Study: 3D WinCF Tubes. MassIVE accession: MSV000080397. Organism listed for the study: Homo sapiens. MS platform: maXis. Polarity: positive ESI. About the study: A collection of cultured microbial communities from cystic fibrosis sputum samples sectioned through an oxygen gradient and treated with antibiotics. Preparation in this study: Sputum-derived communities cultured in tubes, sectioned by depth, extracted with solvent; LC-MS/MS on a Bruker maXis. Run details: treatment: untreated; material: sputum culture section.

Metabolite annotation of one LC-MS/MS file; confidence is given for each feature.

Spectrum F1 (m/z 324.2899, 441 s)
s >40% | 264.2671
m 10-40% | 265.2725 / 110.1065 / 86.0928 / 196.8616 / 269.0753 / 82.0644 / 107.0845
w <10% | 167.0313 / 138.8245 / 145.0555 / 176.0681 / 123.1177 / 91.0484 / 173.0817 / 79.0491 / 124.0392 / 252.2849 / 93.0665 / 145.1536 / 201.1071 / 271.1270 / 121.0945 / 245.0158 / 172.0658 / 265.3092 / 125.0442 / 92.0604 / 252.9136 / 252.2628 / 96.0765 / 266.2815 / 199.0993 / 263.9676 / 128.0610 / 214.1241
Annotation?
Composition C20H38NO2+; not identified further. (p = 0.94).
Peak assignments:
82.0644 C5H8N+
107.0845 C8H11+
123.1177 C9H15+
264.2671 C18H34N+ (C2H4O2 lost)
266.2815 C18H36N+ (C2H2O2 lost)

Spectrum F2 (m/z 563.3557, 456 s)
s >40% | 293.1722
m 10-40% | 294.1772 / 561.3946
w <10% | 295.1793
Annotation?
Composition C30H52NaO8+; not identified further. (p = 0.96)

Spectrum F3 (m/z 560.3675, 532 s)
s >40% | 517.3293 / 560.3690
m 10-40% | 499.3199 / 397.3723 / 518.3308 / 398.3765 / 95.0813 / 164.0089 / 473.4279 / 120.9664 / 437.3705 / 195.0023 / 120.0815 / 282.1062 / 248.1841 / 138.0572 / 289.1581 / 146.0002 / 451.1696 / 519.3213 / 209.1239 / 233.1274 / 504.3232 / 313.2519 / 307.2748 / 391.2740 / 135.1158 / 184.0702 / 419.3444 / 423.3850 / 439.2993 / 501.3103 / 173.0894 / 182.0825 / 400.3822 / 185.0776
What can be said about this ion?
Composition C27H56NNaO7P+; not identified further. Class: Glycerophospholipids. (p = 0.98).
Peak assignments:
120.0815 C8H10N+
135.1158 C10H15+
146.0002 C4H5NO3P+
185.0776 C7H14NaO4+
195.0023 C3H9NaO6P+
248.1841 C12H26NO4+
282.1062 C8H22NNaO6P+
419.3444 C25H48NaO3+
437.3705 C24H54O4P+
517.3293 C25H51NaO7P+ (C2H5N lost)
560.3690 C27H56NNaO7P+ precursor

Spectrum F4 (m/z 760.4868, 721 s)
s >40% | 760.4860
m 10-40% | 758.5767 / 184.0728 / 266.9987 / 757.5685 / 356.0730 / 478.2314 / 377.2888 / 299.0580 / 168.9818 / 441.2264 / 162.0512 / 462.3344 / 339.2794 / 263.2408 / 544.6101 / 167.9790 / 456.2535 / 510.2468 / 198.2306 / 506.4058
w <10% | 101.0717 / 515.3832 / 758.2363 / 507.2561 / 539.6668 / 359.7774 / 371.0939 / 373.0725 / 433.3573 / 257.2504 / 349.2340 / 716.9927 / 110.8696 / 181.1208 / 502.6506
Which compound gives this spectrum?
Level 4: C43H71NO8P+.
Peak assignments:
181.1208 C11H17O2+
349.2340 C21H33O4+
478.2314 C25H37NO6P+
760.4860 C43H71NO8P+ precursor
